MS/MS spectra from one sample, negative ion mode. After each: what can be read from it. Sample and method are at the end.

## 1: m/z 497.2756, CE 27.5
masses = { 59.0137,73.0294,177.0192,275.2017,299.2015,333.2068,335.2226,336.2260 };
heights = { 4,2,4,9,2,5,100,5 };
ion = ["C2H3O2-","","C9H5O4-","C18H27O2-","","C20H29O4-","C20H31O4-",""]
-> Ion C26H41O9-, likely [M-H]- of C26H42O9; structure open. Class: Prenol lipids. Estimated probability 0.89.

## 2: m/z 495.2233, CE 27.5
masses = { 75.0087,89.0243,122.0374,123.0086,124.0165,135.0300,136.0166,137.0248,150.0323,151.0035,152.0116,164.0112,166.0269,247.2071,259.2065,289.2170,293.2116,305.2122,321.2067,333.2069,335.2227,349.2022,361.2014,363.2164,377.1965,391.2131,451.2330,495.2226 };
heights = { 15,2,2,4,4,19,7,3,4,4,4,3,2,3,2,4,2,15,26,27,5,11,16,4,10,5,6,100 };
ion = ["C2H3O3-","C3H5O3-","","","C6H4O3-•","C4H7O5-","C7H4O3-•","C7H5O3-","C8H6O3-•","","C7H4O4-•","","","C17H27O-","C18H27O-","C19H29O2-","C18H29O3-","C19H29O3-","C19H29O4-","C20H29O4-","C20H31O4-","C20H29O5-","C21H29O5-","","C21H29O6-","C22H31O6-","C24H35O8- loss of CO2","C25H35O10- precursor"]
-> Ion C25H35O10-, likely [M-H]- of C25H36O10; structure open. Estimated probability 0.77.

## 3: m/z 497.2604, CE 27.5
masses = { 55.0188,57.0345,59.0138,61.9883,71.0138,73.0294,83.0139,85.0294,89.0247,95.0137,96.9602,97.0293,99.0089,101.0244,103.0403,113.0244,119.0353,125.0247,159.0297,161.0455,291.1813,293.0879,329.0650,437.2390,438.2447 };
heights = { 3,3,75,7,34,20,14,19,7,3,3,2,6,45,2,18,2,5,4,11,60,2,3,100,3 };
ion = ["","","C2H3O2-","","C3H3O2-","C3H5O2-","C4H3O2-","C4H5O2-","C3H5O3-","","","","C4H3O3-","C4H5O3-","","C5H5O3-","","C6H5O3-","","C6H9O5-","C14H27O6-","","","C20H37O10- loss of C2H4O2",""]
-> Composition C22H41O12-; not identified further. Class: Fatty Acyls. Estimated probability 0.98.

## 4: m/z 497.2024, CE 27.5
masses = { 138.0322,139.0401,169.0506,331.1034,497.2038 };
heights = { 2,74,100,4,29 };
ion = ["","C7H7O3-","C8H9O4-","","C24H33O11- precursor"]
-> Ion C24H33O11-, likely [M-H]- of C24H34O11; structure open. Class: Saccharolipids. Estimated probability 0.98.
Ranked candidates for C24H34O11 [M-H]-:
CC(C)(O)C1CC=C(C(=O)OCC2OC(Oc3c(O)cc(CCO)cc3O)C(O)C(O)C2O)CC1 (in silico): 0.07
CC(C)(O)C1CC=C(C(=O)OCC2OC(Oc3cc(CCO)cc(O)c3O)C(O)C(O)C2O)CC1 (in silico): 0.03
other: 0.90

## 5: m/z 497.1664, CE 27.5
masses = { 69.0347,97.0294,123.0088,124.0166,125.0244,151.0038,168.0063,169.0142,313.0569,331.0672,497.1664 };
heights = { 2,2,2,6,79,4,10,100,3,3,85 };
ion = ["","","","","C6H5O3-","","C7H4O5-•","C7H5O5-","","","C23H29O12- precursor"]
-> Ion C23H29O12-, likely [M-H]- of C23H30O12; structure open. Estimated probability 0.99.
Ranked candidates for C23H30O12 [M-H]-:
cypellocarpin A, CC(C)(O)C1CC=C(C(=O)OCC2OC(Oc3cc(C(=O)O)cc(O)c3O)C(O)C(O)C2O)CC1: 0.06
Eucalmaidin B, CC(C)(O)C1CC=C(C(=O)OCC2OC(Oc3c(O)cc(C(=O)O)cc3O)C(O)C(O)C2O)CC1: 0.06
Eucaglobulin, CC(C)(O)C1CC=C(C(=O)OCC2OC(OC(=O)c3cc(O)c(O)c(O)c3)C(O)C(O)C2O)CC1: 0.05
other: 0.83

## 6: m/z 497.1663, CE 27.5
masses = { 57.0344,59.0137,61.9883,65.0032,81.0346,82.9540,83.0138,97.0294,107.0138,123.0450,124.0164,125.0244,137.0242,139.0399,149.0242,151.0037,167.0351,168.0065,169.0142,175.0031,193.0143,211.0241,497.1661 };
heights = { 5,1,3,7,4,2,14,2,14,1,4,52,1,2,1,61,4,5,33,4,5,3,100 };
ion = ["C3H5O-","","","C4HO-","C5H5O-","","C4H3O2-","","","","","C6H5O3-","","","","","C8H7O4-","","C7H5O5-","","C9H5O5-","C9H7O6-","C23H29O12- precursor"]
-> Ion C23H29O12-, likely [M-H]- of C23H30O12; structure open. Estimated probability 0.99.

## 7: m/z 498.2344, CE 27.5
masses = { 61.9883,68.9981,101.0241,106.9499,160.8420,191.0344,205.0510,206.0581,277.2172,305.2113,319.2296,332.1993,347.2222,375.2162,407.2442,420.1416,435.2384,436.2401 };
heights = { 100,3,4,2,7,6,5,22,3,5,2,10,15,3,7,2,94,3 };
ion = ["","","","","","C10H7O4-","C11H9O4-","","","","","","","","C22H30F3N4- loss of CHNO4","","",""]
-> Formula only (level 4): ion C23H31F3N5O4-; adduct uncertain.

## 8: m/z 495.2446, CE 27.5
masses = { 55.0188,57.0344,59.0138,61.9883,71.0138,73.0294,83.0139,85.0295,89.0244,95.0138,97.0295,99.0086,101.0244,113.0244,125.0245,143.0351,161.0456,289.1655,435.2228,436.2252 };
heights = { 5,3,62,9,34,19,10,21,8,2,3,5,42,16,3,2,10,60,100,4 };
ion = ["C3H3O-","","C2H3O2-","","C3H3O2-","C3H5O2-","C4H3O2-","C4H5O2-","C3H5O3-","","","C4H3O3-","C4H5O3-","C5H5O3-","","","C6H9O5-","C14H25O6-","C20H35O10- loss of C2H4O2",""]
-> Composition C22H39O12-; not identified further. Estimated probability 1.00.

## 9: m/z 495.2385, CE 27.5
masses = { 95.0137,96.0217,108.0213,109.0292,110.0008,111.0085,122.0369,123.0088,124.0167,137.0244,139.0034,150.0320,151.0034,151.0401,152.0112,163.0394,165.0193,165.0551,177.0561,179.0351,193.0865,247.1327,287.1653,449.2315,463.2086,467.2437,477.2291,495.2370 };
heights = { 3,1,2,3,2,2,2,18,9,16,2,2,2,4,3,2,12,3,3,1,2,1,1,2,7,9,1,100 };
ion = ["C5H3O2-","","C6H4O2-•","C6H5O2-","","C5H3O3-","C7H6O2-•","","C6H4O3-•","C7H5O3-","","C8H6O3-•","","C8H7O3-","C7H4O4-•","C9H7O3-","C8H5O4-","C9H9O3-","C10H9O3-","C9H7O4-","C11H13O3-","","C18H23O3-","","","C28H35O6- loss of CO","C29H33O6- loss of H2O","C29H35O7- precursor"]
-> Best ion formula, uncertain: C29H35O7-. Estimated probability 0.84.

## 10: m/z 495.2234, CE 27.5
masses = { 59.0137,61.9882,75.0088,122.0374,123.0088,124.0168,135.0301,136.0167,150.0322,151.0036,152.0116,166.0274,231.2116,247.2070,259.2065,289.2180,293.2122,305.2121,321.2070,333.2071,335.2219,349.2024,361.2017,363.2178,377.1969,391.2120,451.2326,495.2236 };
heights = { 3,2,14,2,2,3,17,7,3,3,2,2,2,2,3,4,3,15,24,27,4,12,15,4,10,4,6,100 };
ion = ["C2H3O2-","","C2H3O3-","","","C6H4O3-•","C4H7O5-","C7H4O3-•","C8H6O3-•","","","","C17H27-","C17H27O-","C18H27O-","C19H29O2-","C18H29O3-","C19H29O3-","C19H29O4-","C20H29O4-","C20H31O4-","C20H29O5-","C21H29O5-","C21H31O5-","C21H29O6-","C22H31O6-","C24H35O8- loss of CO2","C25H35O10- precursor"]
-> Ion C25H35O10-, likely [M-H]- of C25H36O10; structure open. Estimated probability 0.77.

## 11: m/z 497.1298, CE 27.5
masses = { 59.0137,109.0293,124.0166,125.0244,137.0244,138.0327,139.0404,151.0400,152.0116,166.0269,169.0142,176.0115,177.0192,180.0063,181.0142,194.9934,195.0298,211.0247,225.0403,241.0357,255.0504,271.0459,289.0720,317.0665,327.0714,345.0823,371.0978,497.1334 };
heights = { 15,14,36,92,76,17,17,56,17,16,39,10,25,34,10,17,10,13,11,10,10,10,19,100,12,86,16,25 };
ion = ["C2H3O2-","C6H5O2-","C6H4O3-•","C6H5O3-","C7H5O3-","C7H6O3-•","C7H7O3-","C8H7O3-","C7H4O4-•","C8H6O4-•","C7H5O5-","","C9H5O4-","","C8H5O5-","","C9H7O5-","C9H7O6-","C10H9O6-","C10H9O7-","C11H11O7-","C11H11O8-","C15H13O6-","C16H13O7-","C14H15O9-","C14H17O10-","C16H19O10-","C22H25O13- precursor"]
-> Ion C22H25O13-, likely [M-H]- of C22H26O13; structure open. Estimated probability 0.99.

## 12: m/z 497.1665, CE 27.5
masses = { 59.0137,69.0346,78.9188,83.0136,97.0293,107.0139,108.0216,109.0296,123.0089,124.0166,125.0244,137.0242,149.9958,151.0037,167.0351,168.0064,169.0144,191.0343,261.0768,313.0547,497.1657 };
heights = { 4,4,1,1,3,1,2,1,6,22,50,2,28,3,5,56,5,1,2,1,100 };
ion = ["","C4H5O-","","","C5H5O2-","","","","","C6H4O3-•","C6H5O3-","","","","","C7H4O5-•","C7H5O5-","","","","C23H29O12- precursor"]
-> Level 3: C23H30O12 | [M-H]- | cypellocarpin A or isomer | CC(C)(O)C1CC=C(C(=O)OCC2OC(Oc3cc(C(=O)O)cc(O)c3O)C(O)C(O)C2O)CC1. Compound class: Phenylpropanoids and polyketides > Tannins.

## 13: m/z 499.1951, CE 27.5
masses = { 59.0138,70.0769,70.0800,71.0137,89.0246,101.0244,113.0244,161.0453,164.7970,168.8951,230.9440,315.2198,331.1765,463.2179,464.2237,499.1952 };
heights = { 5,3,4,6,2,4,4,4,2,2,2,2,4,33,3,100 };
ion = ["C2H3O2-","","","C3H3O2-","C3H5O3-","C4H5O3-","C5H5O3-","C6H9O5-","","","","","C16H27O7-","C21H35O11- loss of HCl","","C21H36ClO11- precursor"]
-> Ion C21H36ClO11-, likely [M+Cl]- of C21H36O11; structure open. Estimated probability 0.92.
Ranked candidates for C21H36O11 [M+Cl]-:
CC12CCC(C(OC3OC(COC4OCC(O)(CO)C4O)C(O)C(O)C3O)C1)C(C)(C)O2: 0.08
CC1(C)C2CC(OC3OC(COC4OCC(O)(CO)C4O)C(O)C(O)C3O)C1(C)CC2O: 0.07
other: 0.85

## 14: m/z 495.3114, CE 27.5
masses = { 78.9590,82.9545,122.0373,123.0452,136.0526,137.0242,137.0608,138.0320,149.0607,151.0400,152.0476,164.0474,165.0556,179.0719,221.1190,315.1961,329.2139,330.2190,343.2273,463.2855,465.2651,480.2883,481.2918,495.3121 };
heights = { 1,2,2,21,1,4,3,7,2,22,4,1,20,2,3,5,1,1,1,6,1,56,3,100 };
ion = ["","","","C7H7O2-","","C7H5O3-","C8H9O2-","C7H6O3-•","","C8H7O3-","","","C9H9O3-","C10H11O3-","C13H17O3-","C20H27O3-","","","","C30H39O4- loss of CH4O","","C30H40O5-•","","C31H43O5- precursor"]
-> Best ion formula, uncertain: C31H43O5-. Estimated probability 0.87.

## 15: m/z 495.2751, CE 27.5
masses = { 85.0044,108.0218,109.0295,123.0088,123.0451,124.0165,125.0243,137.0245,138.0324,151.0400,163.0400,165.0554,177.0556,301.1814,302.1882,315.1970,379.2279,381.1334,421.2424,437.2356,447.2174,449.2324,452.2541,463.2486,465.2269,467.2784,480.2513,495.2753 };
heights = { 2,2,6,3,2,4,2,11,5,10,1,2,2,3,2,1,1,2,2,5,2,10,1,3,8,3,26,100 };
ion = ["","","C6H5O2-","","C7H7O2-","C6H4O3-•","C6H5O3-","C7H5O3-","C7H6O3-•","C8H7O3-","C9H7O3-","C9H9O3-","C10H9O3-","C19H25O3-","","C20H27O3-","C25H31O3-","C22H21O6-","","","C28H31O5- loss of C2H8O","C28H33O5- loss of C2H6O","","C29H35O5- loss of CH4O","","","C29H36O6-•","C30H39O6- precursor"]
-> Ion C30H39O6-, likely [M-H]- of C30H40O6; structure open. Estimated probability 0.99.

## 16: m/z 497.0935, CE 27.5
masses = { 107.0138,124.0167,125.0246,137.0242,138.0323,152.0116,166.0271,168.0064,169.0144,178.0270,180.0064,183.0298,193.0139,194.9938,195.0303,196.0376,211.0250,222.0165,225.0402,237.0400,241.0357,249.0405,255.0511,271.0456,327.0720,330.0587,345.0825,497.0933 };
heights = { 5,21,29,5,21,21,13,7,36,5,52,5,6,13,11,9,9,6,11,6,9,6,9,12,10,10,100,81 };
ion = ["","C6H4O3-•","C6H5O3-","C7H5O3-","C7H6O3-•","C7H4O4-•","C8H6O4-•","","C7H5O5-","","","C8H7O5-","C9H5O5-","","C9H7O5-","","C9H7O6-","","C10H9O6-","C11H9O6-","C10H9O7-","C12H9O6-","C11H11O7-","C11H11O8-","C14H15O9-","","C14H17O10-","C21H21O14- precursor"]
-> Ion C21H21O14-, likely [M-H]- of C21H22O14; structure open. Estimated probability 1.00.

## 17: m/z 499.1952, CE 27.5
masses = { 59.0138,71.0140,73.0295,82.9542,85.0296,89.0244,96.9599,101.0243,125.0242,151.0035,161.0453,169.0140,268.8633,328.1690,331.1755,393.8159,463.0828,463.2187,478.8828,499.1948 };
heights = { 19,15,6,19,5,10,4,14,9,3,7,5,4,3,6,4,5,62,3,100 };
ion = ["C2H3O2-","C3H3O2-","C3H5O2-","ClO3-","C4H5O2-","C3H5O3-","","C4H5O3-","C6H5O3-","","C6H9O5-","C7H5O5-","","","C16H27O7-","","","C21H35O11- loss of HCl","","C21H36ClO11- precursor"]
-> Ion C21H36ClO11-, likely [M+Cl]- of C21H36O11; structure open. Estimated probability 0.93.
Ranked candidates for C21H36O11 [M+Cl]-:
CC12CCC(C(OC3OC(COC4OCC(O)(CO)C4O)C(O)C(O)C3O)C1)C(C)(C)O2: 0.08
CC1(C)C2CC(OC3OC(COC4OCC(O)(CO)C4O)C(O)C(O)C3O)C1(C)CC2O: 0.07
other: 0.85

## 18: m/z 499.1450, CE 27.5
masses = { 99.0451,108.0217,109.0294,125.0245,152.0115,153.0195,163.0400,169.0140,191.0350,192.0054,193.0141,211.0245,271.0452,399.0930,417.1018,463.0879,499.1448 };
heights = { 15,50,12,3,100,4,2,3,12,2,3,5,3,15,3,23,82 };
ion = ["C5H7O2-","C6H4O2-•","C6H5O2-","","C7H4O4-•","","","","C10H7O4-","","","C9H7O6-","","C17H19O11-","","","C22H27O13- precursor"]
-> Ion C22H27O13-, likely [M-H]- of C22H28O13; structure open. Class: Organooxygen compounds. Estimated probability 0.93.
Ranked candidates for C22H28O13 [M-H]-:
CC=C(C)C(=O)OCC1(O)COC(OC2C(Oc3ccc(O)c(C(=O)O)c3)OCC(O)C2O)C1O (in silico): 0.08
CC(C)=CC(=O)OCC1(O)COC(OC2C(Oc3ccc(O)c(C(=O)O)c3)OCC(O)C2O)C1O (in silico): 0.04
other: 0.88

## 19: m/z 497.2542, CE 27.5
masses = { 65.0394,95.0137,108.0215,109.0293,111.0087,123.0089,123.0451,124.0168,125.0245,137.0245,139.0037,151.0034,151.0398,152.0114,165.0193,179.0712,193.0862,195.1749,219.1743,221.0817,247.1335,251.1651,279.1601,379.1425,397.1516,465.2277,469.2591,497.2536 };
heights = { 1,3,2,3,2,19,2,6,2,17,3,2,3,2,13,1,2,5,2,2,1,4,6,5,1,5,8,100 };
ion = ["C5H5-","C5H3O2-","","C6H5O2-","C5H3O3-","","C7H7O2-","C6H4O3-•","C6H5O3-","C7H5O3-","","","C8H7O3-","C7H4O4-•","C8H5O4-","C10H11O3-","C11H13O3-","C13H23O-","","C12H13O4-","C15H19O3-","C15H23O3-","C16H23O4-","","","C28H33O6- loss of CH4O","C28H37O6- loss of CO","C29H37O7- precursor"]
-> Ion C29H37O7-, likely [M-H]- of C29H38O7; structure open. Estimated probability 0.98.
Ranked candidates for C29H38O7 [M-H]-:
COC1=CC(=O)C(O)=C(CCCCCCCC=CCCCCCCCC2=CC(=O)C=C(O)C2=O)C1=O (in silico): 0.07
COC1=CC(=O)C(O)=C(CCCCCCCC=CCCCCCCCC2=C(O)C(=O)C=CC2=O)C1=O (in silico): 0.03
other: 0.90

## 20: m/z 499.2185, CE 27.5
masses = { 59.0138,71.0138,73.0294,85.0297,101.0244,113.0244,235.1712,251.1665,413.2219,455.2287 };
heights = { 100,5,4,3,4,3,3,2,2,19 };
ion = ["C2H3O2-","C3H3O2-","C3H5O2-","","C4H5O3-","","","","","C23H35O9- loss of CO2"]
-> Ion C24H35O11-, likely [M-H]- of C24H36O11; structure open. Class: Prenol lipids. Estimated probability 0.95.

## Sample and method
Species named by the depositors: Ardisia japonica
MS platform: Q Exactive
Project: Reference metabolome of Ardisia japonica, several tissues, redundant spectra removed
